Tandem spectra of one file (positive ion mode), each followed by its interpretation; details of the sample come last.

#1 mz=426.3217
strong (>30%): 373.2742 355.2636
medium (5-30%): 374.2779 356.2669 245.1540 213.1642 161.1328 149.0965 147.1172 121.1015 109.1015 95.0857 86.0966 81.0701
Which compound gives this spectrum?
The ion is C24H44NO5+. Likely class: Steroids and steroid derivatives. Confidence 1.00. Observed at 4.3 min.
Peaks:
- 81.0701 C6H9+
- 95.0857 C7H11+
- 109.1015 C8H13+
- 121.1015 C9H13+
- 147.1172 C11H15+
- 149.0965 C10H13O+
- 161.1328 C12H17+
- 213.1642 C16H21+
- 355.2636 C24H35O2+ (H9NO3 lost)
- 373.2742 C24H37O3+ (2 H2O + NH3 lost)

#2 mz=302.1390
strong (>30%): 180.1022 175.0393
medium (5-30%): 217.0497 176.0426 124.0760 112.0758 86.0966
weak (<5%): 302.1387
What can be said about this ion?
C17H20NO4+; most likely C17H19NO4 as [M+H]+. No structure assigned. Confidence 0.92. Observed at 4.2 min.
Ranked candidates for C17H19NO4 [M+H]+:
- 0.15 CC(=O)C(=Cc1ccc2c(c1)OCO2)C(=O)N1CCCCC1 (in silico)
- 0.85 none of these
Peaks:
- 86.0966 C5H12N+
- 112.0758 C6H10NO+ (C11H10O3 lost)
- 124.0760 C7H10NO+ (C10H10O3 lost)
- 175.0393 C10H7O3+ (C7H13NO lost)
- 180.1022 C10H14NO2+ (C7H6O2 lost)
- 217.0497 C12H9O4+ (C5H11N lost)
- 302.1387 precursor

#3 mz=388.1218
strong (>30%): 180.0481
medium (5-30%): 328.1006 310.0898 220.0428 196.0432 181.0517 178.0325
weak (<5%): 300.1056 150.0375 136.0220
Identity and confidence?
No annotation. Observed at 4.2 min.

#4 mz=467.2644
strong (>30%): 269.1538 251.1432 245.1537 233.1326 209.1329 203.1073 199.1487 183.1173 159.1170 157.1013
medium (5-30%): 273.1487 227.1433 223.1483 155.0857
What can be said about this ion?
C25H39O8+; most likely C25H38O8 as [M+H]+. No structure assigned. Confidence 0.96. Observed at 4.0 min.
Peaks:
- 155.0857 C12H11+
- 157.1013 C12H13+
- 159.1170 C12H15+
- 183.1173 C14H15+
- 199.1487 C15H19+
- 203.1073 C13H15O2+
- 209.1329 C16H17+
- 223.1483 C17H19+
- 227.1433 C16H19O+
- 233.1326 C18H17+
- 245.1537 C16H21O2+
- 251.1432 C18H19O+
- 273.1487 C17H21O3+ (C8H18O5 lost)

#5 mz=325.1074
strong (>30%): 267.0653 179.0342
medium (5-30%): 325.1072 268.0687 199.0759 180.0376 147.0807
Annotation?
C19H17O5+; most likely C19H16O5 as [M+H]+. No structure assigned. Confidence 0.99. Observed at 3.9 min.
Ranked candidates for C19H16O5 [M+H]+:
- 0.46 6-hydroxywarfarin, CC(=O)CC(c1ccccc1)c1c(O)c2cc(O)ccc2oc1=O
- 0.25 7-Hydroxywarfarin, CC(=O)CC(c1ccccc1)c1c(O)c2ccc(O)cc2oc1=O
- 0.17 R-8-Hydroxywarfarin, CC(=O)CC(c1ccccc1)c1c(O)c2cccc(O)c2oc1=O
- 0.12 none of these
Peaks:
- 147.0807 C10H11O+ (C9H6O4 lost)
- 179.0342 C9H7O4+ (C10H10O lost)
- 199.0759 C13H11O2+ (C6H6O3 lost)
- 267.0653 C16H11O4+ (C3H6O lost)
- 325.1072 precursor

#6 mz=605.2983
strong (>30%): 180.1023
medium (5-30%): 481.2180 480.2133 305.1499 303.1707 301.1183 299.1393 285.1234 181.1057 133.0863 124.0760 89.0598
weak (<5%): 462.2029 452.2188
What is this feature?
C33H41N4O7+; most likely C33H40N4O7 as [M+H]+. No structure assigned. Confidence 0.95. Observed at 3.8 min.
Peaks:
- 124.0760 C7H10NO+
- 180.1023 C10H14NO2+
- 285.1234 C16H17N2O3+
- 299.1393 C17H19N2O3+
- 301.1183 C16H17N2O4+
- 303.1707 C17H23N2O3+
- 305.1499 C16H21N2O4+
- 452.2188 C25H30N3O5+ (C8H11NO2 lost)
- 462.2029 C26H28N3O5+ (C7H13NO2 lost)
- 480.2133 C26H30N3O6+ (C7H11NO lost)

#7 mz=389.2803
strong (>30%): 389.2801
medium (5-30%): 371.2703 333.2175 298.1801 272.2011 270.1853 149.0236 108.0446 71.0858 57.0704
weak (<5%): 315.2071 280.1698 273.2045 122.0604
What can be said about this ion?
The ion is C23H37N2O3+. Confidence 0.91. Observed at 3.9 min.
Peaks:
- 57.0704 C4H9+
- 71.0858 C5H11+
- 108.0446 C6H6NO+
- 122.0604 C7H8NO+
- 149.0236 C8H5O3+
- 270.1853 C18H24NO+ (C5H13NO2 lost)
- 272.2011 C18H26NO+ (C5H11NO2 lost)
- 315.2071 C19H27N2O2+ (C4H10O lost)
- 333.2175 C19H29N2O3+ (C4H8 lost)
- 371.2703 C23H35N2O2+ (H2O lost)
- 389.2801 precursor

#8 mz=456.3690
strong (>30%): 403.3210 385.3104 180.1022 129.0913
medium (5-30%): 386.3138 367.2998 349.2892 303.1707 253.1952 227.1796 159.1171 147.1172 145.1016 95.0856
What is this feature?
The ion is C26H50NO5+. Confidence 1.00. Observed at 4.1 min.
Peaks:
- 95.0856 C7H11+
- 129.0913 C7H13O2+
- 145.1016 C11H13+
- 147.1172 C11H15+
- 159.1171 C12H15+
- 180.1022 C10H14NO2+
- 227.1796 C17H23+
- 367.2998 C26H39O+ (H11NO4 lost)
- 385.3104 C26H41O2+ (H9NO3 lost)
- 403.3210 C26H43O3+ (2 H2O + NH3 lost)

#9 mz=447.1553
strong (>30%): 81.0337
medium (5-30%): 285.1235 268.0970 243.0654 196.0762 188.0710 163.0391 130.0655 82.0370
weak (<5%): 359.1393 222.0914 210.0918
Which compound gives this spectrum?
C25H23N2O6+; most likely C25H22N2O6 as [M+H]+. No structure assigned. Confidence 0.99. Observed at 3.9 min.
Ranked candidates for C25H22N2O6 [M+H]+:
- 0.22 O=C(O)C(Cc1c[nH]c2ccccc12)N(Cc1ccco1)C(=O)C=Cc1ccc(O)c(O)c1 (in silico)
- 0.78 none of these
Peaks:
- 81.0337 C5H5O+
- 130.0655 C9H8N+
- 163.0391 C9H7O3+
- 188.0710 C11H10NO2+
- 196.0762 C13H10NO+
- 210.0918 C14H12NO+
- 243.0654 C14H11O4+
- 268.0970 C16H14NO3+ (C9H9NO3 lost)
- 285.1235 C16H17N2O3+ (C9H6O3 lost)

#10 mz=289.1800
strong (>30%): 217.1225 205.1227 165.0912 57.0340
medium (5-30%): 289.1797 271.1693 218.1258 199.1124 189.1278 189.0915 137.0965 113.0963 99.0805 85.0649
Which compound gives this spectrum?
The ion is C18H25O3+. Confidence 0.99. Observed at 4.5 min.
Peaks:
- 57.0340 C3H5O+
- 85.0649 C5H9O+
- 99.0805 C6H11O+ (C12H14O2 lost)
- 113.0963 C7H13O+ (C11H12O2 lost)
- 137.0965 C9H13O+ (C9H12O2 lost)
- 165.0912 C10H13O2+ (C8H12O lost)
- 189.0915 C12H13O2+ (C6H12O lost)
- 189.1278 C13H17O+ (C5H8O2 lost)
- 199.1124 C14H15O+ (C4H10O2 lost)
- 205.1227 C13H17O2+ (C5H8O lost)
- 217.1225 C14H17O2+ (C4H8O lost)
- 271.1693 C18H23O2+ (H2O lost)
- 289.1797 precursor

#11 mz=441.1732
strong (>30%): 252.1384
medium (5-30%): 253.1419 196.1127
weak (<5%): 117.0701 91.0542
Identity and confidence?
Unassigned. Observed at 4.0 min.

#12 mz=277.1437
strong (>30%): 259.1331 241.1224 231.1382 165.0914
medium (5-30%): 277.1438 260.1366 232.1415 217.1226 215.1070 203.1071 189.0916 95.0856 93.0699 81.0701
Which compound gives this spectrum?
The ion is C16H21O4+. Confidence 1.00. Observed at 4.4 min.
Peaks:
- 81.0701 C6H9+ (C10H12O4 lost)
- 93.0699 C7H9+ (C9H12O4 lost)
- 95.0856 C7H11+ (C9H10O4 lost)
- 165.0914 C10H13O2+ (C6H8O2 lost)
- 189.0916 C12H13O2+ (C4H8O2 lost)
- 203.1071 C13H15O2+ (C3H6O2 lost)
- 215.1070 C14H15O2+ (C2H6O2 lost)
- 217.1226 C14H17O2+ (C2H4O2 lost)
- 231.1382 C15H19O2+ (CH2O2 lost)
- 241.1224 C16H17O2+ (2 H2O lost)
- 259.1331 C16H19O3+ (H2O lost)
- 277.1438 precursor

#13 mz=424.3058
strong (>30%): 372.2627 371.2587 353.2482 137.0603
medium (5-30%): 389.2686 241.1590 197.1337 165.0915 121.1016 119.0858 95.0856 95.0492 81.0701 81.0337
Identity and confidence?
C24H42NO5+; most likely C24H38O5 as [M+NH4]+. No structure assigned. Likely class: Steroids and steroid derivatives. Confidence 1.00. Observed at 4.1 min.
Ranked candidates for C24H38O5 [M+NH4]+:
- 0.13 3-Dehydrocholic acid, CC(CCC(=O)O)C1CCC2C3C(O)CC4CC(=O)CCC4(C)C3CC(O)C12C
- 0.04 3alpha,9alpha-Dihydroxy-11-oxo-5beta-cholan-24-oic Acid, CC(CCC(=O)O)C1CCC2C3CCC4CC(O)CCC4(C)C3(O)C(=O)CC12C
- 0.03 CC(CCC(=O)O)C1CCC2C3C(O)CC4CC(O)CCC4(C)C3C(=O)CC12C
- 0.80 none of these
Peaks:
- 81.0337 C5H5O+
- 81.0701 C6H9+
- 95.0492 C6H7O+
- 95.0856 C7H11+
- 119.0858 C9H11+
- 121.1016 C9H13+
- 137.0603 C8H9O2+
- 165.0915 C10H13O2+
- 197.1337 C15H17+
- 353.2482 C24H33O2+ (H9NO3 lost)
- 371.2587 C24H35O3+ (2 H2O + NH3 lost)
- 389.2686 C24H37O4+ (H2O + NH3 lost)

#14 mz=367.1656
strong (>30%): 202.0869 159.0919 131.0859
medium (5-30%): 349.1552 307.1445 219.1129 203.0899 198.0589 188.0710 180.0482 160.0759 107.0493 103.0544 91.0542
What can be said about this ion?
C21H23N2O4+; most likely C21H22N2O4 as [M+H]+. No structure assigned. Confidence 0.95. Observed at 3.9 min.
Ranked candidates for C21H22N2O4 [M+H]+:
- 0.11 COC(=O)C(Cc1c[nH]c2ccccc12)NC(=O)CCc1ccccc1O
- 0.07 COC(=O)C(Cc1c[nH]c2ccccc12)NC(=O)CCc1ccc(O)cc1 (in silico)
- 0.03 COC(=O)C(Cc1c[nH]c2ccccc12)NC(=O)C(O)Cc1ccccc1 (in silico)
- 0.79 none of these
Peaks:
- 91.0542 C7H7+
- 103.0544 C8H7+
- 107.0493 C7H7O+
- 131.0859 C10H11+
- 159.0919 C10H11N2+
- 160.0759 C10H10NO+
- 188.0710 C11H10NO2+ (C10H13NO2 lost)
- 202.0869 C12H12NO2+ (C9H11NO2 lost)
- 219.1129 C12H15N2O2+ (C9H8O2 lost)
- 307.1445 C19H19N2O2+ (C2H4O2 lost)
- 349.1552 C21H21N2O3+ (H2O lost)

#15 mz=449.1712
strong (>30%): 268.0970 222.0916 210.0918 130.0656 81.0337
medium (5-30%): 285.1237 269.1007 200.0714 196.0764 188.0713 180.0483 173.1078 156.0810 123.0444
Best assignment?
C25H25N2O6+; most likely C25H24N2O6 as [M+H]+. No structure assigned. Likely class: Carboxylic acids and derivatives. Confidence 0.93. Observed at 3.8 min.
Peaks:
- 81.0337 C5H5O+
- 123.0444 C7H7O2+
- 130.0656 C9H8N+
- 156.0810 C11H10N+
- 173.1078 C11H13N2+
- 188.0713 C11H10NO2+
- 196.0764 C13H10NO+
- 200.0714 C12H10NO2+
- 210.0918 C14H12NO+
- 222.0916 C15H12NO+
- 268.0970 C16H14NO3+ (C9H11NO3 lost)
- 285.1237 C16H17N2O3+ (C9H8O3 lost)

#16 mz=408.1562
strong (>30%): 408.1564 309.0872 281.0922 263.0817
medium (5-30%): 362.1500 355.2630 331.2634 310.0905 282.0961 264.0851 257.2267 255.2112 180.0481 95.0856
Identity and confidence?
C22H22N3O5+; most likely C22H21N3O5 as [M+H]+. No structure assigned. Confidence 0.95. Observed at 4.3 min.
Peaks:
- 95.0856 C7H11+
- 263.0817 C16H11N2O2+ (C6H11NO3 lost)
- 281.0922 C16H13N2O3+ (C6H9NO2 lost)
- 309.0872 C17H13N2O4+ (C5H9NO lost)
- 362.1500 C21H20N3O3+ (CH2O2 lost)
- 408.1564 precursor

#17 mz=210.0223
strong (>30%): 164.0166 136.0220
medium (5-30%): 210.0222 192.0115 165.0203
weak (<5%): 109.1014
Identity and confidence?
C9H8NO3S+; most likely C9H7NO3S as [M+H]+. No structure assigned. Confidence 0.96. Observed at 4.1 min.
Ranked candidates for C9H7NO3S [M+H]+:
- 0.17 2-(2-oxo-1,3-benzothiazol-3-yl)acetic acid, O=C(O)Cn1c(=O)sc2ccccc21
- 0.09 2-(2-thiophen-2-yl-1,3-oxazol-4-yl)acetic acid, O=C(O)Cc1coc(-c2cccs2)n1
- 0.74 none of these
Peaks:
- 136.0220 C7H6NS+ (C2H2O3 lost)
- 164.0166 C8H6NOS+ (CH2O2 lost)
- 192.0115 C9H6NO2S+ (H2O lost)
- 210.0222 precursor

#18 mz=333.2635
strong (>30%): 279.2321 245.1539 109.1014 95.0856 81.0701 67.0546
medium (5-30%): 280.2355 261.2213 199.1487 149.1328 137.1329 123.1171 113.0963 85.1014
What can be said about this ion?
C18H37O5+; most likely C18H36O5 as [M+H]+. No structure assigned. Confidence 0.97. Observed at 4.0 min.
Ranked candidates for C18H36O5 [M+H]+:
- 0.05 CCCCCC(O)C(O)CC(O)CCCCCCCCC(=O)O (in silico)
- 0.04 9,10,13-trihydroxystearic acid, CCCCCC(O)CCC(O)C(O)CCCCCCCC(=O)O
- 0.03 9,12,13-trihydroxyoctadecanoic acid, CCCCCC(O)C(O)CCC(O)CCCCCCCC(=O)O (in silico)
- 0.88 none of these
Peaks:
- 67.0546 C5H7+
- 81.0701 C6H9+
- 85.1014 C6H13+
- 95.0856 C7H11+
- 109.1014 C8H13+
- 113.0963 C7H13O+
- 123.1171 C9H15+
- 137.1329 C10H17+ (C8H20O5 lost)
- 149.1328 C11H17+ (C7H20O5 lost)
- 261.2213 C18H29O+ (H8O4 lost)
- 279.2321 C18H31O2+ (3 H2O lost)

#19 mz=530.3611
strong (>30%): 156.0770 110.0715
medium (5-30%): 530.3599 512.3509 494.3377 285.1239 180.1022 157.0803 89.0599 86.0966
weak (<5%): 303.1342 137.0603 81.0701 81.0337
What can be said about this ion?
The ion is C30H48N3O5+. Likely class: Steroids and steroid derivatives. Confidence 1.00. Observed at 3.8 min.
Peaks:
- 81.0337 C5H5O+
- 81.0701 C6H9+
- 86.0966 C5H12N+
- 110.0715 C5H8N3+
- 137.0603 C8H9O2+
- 156.0770 C6H10N3O2+
- 180.1022 C10H14NO2+
- 285.1239 C16H17N2O3+
- 303.1342 C16H19N2O4+
- 494.3377 C30H44N3O3+ (2 H2O lost)
- 512.3509 C30H46N3O4+ (H2O lost)
- 530.3599 precursor

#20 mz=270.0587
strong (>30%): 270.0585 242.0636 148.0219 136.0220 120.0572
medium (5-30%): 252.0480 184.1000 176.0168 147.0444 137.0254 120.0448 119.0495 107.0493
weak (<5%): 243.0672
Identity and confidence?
C15H12NO2S+; most likely C15H11NO2S as [M+H]+. No structure assigned. Confidence 0.92. Observed at 3.9 min.
Ranked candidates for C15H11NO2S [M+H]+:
- 0.13 3-[(E)-2-(4-hydroxyphenyl)ethenyl]-1,3-benzothiazol-2-one, O=c1sc2ccccc2n1C=Cc1ccc(O)cc1
- 0.06 2-[(4-hydroxyphenyl)methylidene]-4H-1,4-benzothiazin-3-one, O=C1Nc2ccccc2SC1=Cc1ccc(O)cc1 (in silico)
- 0.06 O=C1Nc2ccccc2SC=C1c1ccc(O)cc1 (in silico)
- 0.75 none of these
Peaks:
- 107.0493 C7H7O+ (C8H5NOS lost)
- 119.0495 C8H7O+ (C7H5NOS lost)
- 120.0448 C7H6NO+ (C8H6OS lost)
- 120.0572 C8H8O+•
- 136.0220 C7H6NS+ (C8H6O2 lost)
- 147.0444 C9H7O2+ (C6H5NS lost)
- 148.0219 C8H6NS+ (C7H6O2 lost)
- 176.0168 C9H6NOS+ (C6H6O lost)
- 242.0636 C14H12NOS+ (CO lost)
- 252.0480 C15H10NOS+ (H2O lost)
- 270.0585 precursor

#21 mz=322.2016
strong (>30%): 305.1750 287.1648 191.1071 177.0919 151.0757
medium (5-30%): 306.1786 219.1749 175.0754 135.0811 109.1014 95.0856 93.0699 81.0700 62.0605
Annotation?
The ion is C18H28NO4+. Confidence 0.99. Observed at 4.4 min.
Peaks:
- 81.0700 C6H9+
- 93.0699 C7H9+
- 95.0856 C7H11+
- 109.1014 C8H13+
- 135.0811 C9H11O+ (C9H17NO3 lost)
- 151.0757 C9H11O2+ (C9H17NO2 lost)
- 175.0754 C11H11O2+ (C7H17NO2 lost)
- 177.0919 C11H13O2+ (C7H15NO2 lost)
- 191.1071 C12H15O2+ (C6H13NO2 lost)
- 219.1749 C15H23O+ (C3H5NO3 lost)
- 287.1648 C18H23O3+ (H2O + NH3 lost)
- 305.1750 C18H25O4+ (NH3 lost)

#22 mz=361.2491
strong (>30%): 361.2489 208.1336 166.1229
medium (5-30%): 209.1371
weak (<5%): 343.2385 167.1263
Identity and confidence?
Tentative composition C21H33N2O3+. Confidence 0.81. Observed at 4.5 min.
Peaks:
- 166.1229 C10H16NO+ (C11H17NO2 lost)
- 208.1336 C12H18NO2+ (C9H15NO lost)
- 361.2489 precursor

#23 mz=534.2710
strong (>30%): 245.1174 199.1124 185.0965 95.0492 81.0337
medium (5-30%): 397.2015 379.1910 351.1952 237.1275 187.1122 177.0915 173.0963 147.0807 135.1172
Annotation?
C28H40NO9+; most likely C28H36O9 as [M+NH4]+. No structure assigned. Confidence 0.92. Observed at 4.0 min.
Peaks:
- 81.0337 C5H5O+
- 95.0492 C6H7O+
- 135.1172 C10H15+
- 147.0807 C10H11O+
- 173.0963 C12H13O+
- 177.0915 C11H13O2+
- 185.0965 C13H13O+
- 187.1122 C13H15O+
- 199.1124 C14H15O+
- 237.1275 C17H17O+
- 245.1174 C15H17O3+
- 351.1952 C23H27O3+ (C5H13NO6 lost)
- 397.2015 C24H29O5+ (C4H11NO4 lost)

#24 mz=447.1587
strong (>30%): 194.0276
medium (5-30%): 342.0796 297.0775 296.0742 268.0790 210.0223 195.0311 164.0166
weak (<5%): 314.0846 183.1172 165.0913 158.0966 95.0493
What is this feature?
Unassigned. Observed at 4.4 min.

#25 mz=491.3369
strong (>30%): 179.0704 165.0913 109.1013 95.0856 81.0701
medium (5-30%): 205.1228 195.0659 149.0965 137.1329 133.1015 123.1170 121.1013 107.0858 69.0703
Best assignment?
The ion is C29H47O6+. This ion alone may not settle the call. Confidence 0.96. Observed at 4.5 min.
Peaks:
- 69.0703 C5H9+
- 81.0701 C6H9+
- 95.0856 C7H11+
- 107.0858 C8H11+
- 109.1013 C8H13+
- 121.1013 C9H13+
- 123.1170 C9H15+
- 133.1015 C10H13+
- 137.1329 C10H17+
- 149.0965 C10H13O+
- 165.0913 C10H13O2+
- 179.0704 C10H11O3+
- 195.0659 C10H11O4+
- 205.1228 C13H17O2+

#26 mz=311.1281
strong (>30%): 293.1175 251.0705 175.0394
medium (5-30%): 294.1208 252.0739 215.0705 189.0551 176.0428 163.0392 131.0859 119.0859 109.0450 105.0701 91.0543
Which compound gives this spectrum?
The ion is C19H19O4+. Confidence 1.00. Observed at 4.3 min.
Peaks:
- 91.0543 C7H7+
- 105.0701 C8H9+
- 119.0859 C9H11+ (C10H8O4 lost)
- 131.0859 C10H11+ (C9H8O4 lost)
- 163.0392 C9H7O3+ (C10H12O lost)
- 175.0394 C10H7O3+ (C9H12O lost)
- 189.0551 C11H9O3+ (C8H10O lost)
- 215.0705 C13H11O3+ (C6H8O lost)
- 251.0705 C16H11O3+ (C3H8O lost)
- 293.1175 C19H17O3+ (H2O lost)

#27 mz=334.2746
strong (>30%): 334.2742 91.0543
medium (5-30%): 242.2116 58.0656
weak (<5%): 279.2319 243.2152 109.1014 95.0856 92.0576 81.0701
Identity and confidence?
C21H36NO2+; most likely C21H36NO2 as [M]+. No structure assigned. Confidence 0.93. Observed at 3.8 min.
Ranked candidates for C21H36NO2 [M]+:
- 0.22 C[N+](C)(CCCCCCCCCCCC(=O)O)Cc1ccccc1 (in silico)
- 0.78 none of these
Peaks:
- 58.0656 C3H8N+
- 81.0701 C6H9+
- 91.0543 C7H7+
- 95.0856 C7H11+
- 242.2116 C14H28NO2+ (C7H8 lost)
- 279.2319 C18H31O2+ (C3H5N lost)
- 334.2742 precursor

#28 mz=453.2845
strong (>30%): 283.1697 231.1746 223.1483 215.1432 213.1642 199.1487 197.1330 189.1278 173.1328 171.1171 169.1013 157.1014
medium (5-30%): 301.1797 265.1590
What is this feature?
C25H41O7+; most likely C25H40O7 as [M+H]+. No structure assigned. Confidence 0.96. Observed at 4.0 min.
Ranked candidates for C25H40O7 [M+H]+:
- 0.20 CCC(C)(C)C(=O)OC1CC(CO)C=C2C=CC(C)C(CCC(O)CC(O)CC(=O)O)C21
- 0.09 CCC(C)(C)C(=O)OC1CC(C)C(O)C2=CC(O)C(C)C(CCC3CC(O)CC(=O)O3)C21
- 0.71 none of these
Peaks:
- 157.1014 C12H13+
- 169.1013 C13H13+
- 171.1171 C13H15+
- 173.1328 C13H17+
- 189.1278 C13H17O+
- 197.1330 C15H17+
- 199.1487 C15H19+
- 213.1642 C16H21+
- 215.1432 C15H19O+
- 223.1483 C17H19+
- 231.1746 C16H23O+

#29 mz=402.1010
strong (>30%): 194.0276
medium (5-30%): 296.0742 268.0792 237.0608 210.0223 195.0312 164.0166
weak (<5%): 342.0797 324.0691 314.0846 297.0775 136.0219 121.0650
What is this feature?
C20H20NO6S+; most likely C20H19NO6S as [M+H]+. No structure assigned. Confidence 0.96. Observed at 4.3 min.
Ranked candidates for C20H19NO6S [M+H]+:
- 0.39 COc1ccc(C2Sc3ccccc3N(CC(=O)O)C(=O)C2OC(C)=O)cc1
- 0.61 none of these
Peaks:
- 136.0219 C7H6NS+
- 164.0166 C8H6NOS+
- 194.0276 C9H8NO2S+
- 210.0223 C9H8NO3S+ (C11H12O3 lost)
- 268.0792 C16H14NOS+ (C4H6O5 lost)
- 296.0742 C17H14NO2S+ (C3H6O4 lost)
- 314.0846 C17H16NO3S+ (C3H4O3 lost)

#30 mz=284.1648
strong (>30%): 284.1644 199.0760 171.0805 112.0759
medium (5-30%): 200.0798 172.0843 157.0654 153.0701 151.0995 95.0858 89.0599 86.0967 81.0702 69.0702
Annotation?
C18H22NO2+; most likely C18H21NO2 as [M+H]+. No structure assigned. Confidence 0.95. Observed at 4.4 min.
Ranked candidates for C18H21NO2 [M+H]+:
- 0.14 O=C(C=CC=CC=Cc1ccc(O)cc1)N1CCCCC1 (in silico)
- 0.86 none of these
Peaks:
- 69.0702 C5H9+
- 81.0702 C6H9+
- 86.0967 C5H12N+ (C13H10O2 lost)
- 95.0858 C7H11+ (C11H11NO2 lost)
- 112.0759 C6H10NO+ (C12H12O lost)
- 151.0995 C9H13NO+•
- 153.0701 C12H9+ (C6H13NO2 lost)
- 157.0654 C11H9O+ (C7H13NO lost)
- 171.0805 C12H11O+ (C6H11NO lost)
- 199.0760 C13H11O2+ (C5H11N lost)
- 284.1644 precursor

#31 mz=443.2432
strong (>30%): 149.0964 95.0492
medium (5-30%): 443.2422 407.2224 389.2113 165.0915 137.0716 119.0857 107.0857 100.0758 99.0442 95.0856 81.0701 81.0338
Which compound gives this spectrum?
The ion is C26H35O6+. Confidence 1.00. Observed at 4.3 min.
Peaks:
- 81.0338 C5H5O+
- 81.0701 C6H9+
- 95.0492 C6H7O+
- 95.0856 C7H11+
- 99.0442 C5H7O2+
- 107.0857 C8H11+
- 119.0857 C9H11+
- 149.0964 C10H13O+
- 165.0915 C10H13O2+
- 389.2113 C26H29O3+ (3 H2O lost)
- 407.2224 C26H31O4+ (2 H2O lost)
- 443.2422 precursor

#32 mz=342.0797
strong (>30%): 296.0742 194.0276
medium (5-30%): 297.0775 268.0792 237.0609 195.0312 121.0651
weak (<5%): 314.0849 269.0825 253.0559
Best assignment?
C18H16NO4S+; most likely C18H15NO4S as [M+H]+. No structure assigned. Confidence 0.96. Observed at 4.3 min.
Ranked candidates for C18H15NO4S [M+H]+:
- 0.10 COc1ccc(C=C2Sc3ccccc3N(CC(=O)O)C2=O)cc1
- 0.90 none of these
Peaks:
- 121.0651 C8H9O+
- 194.0276 C9H8NO2S+ (C9H8O2 lost)
- 268.0792 C16H14NOS+ (C2H2O3 lost)
- 296.0742 C17H14NO2S+ (CH2O2 lost)
- 314.0849 C17H16NO3S+ (CO lost)

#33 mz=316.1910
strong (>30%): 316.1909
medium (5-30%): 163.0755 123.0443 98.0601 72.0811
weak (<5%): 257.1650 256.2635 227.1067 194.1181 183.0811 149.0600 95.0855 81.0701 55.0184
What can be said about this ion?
The ion is C19H26NO3+. Confidence 0.99. Observed at 4.2 min.
Ranked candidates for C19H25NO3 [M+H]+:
- 0.18 O=C(C=CC=CCCCCc1ccc(O)c(O)c1)N1CCCC1 (in silico)
- 0.82 none of these
Peaks:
- 55.0184 C3H3O+
- 72.0811 C4H10N+
- 81.0701 C6H9+
- 95.0855 C7H11+
- 98.0601 C5H8NO+
- 123.0443 C7H7O2+ (C12H19NO lost)
- 149.0600 C9H9O2+ (C10H17NO lost)
- 163.0755 C10H11O2+ (C9H15NO lost)
- 183.0811 C13H11O+ (C6H15NO2 lost)
- 194.1181 C11H16NO2+ (C8H10O lost)
- 227.1067 C15H15O2+ (C4H11NO lost)
- 316.1909 precursor

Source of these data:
Species: Homo sapiens
MS platform: Q Exactive
Preparation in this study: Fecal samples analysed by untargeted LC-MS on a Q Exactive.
Clinical group: inflammatory bowel disease
Material: feces
Data set: IBD Stool Samples Metabolomics
MassIVE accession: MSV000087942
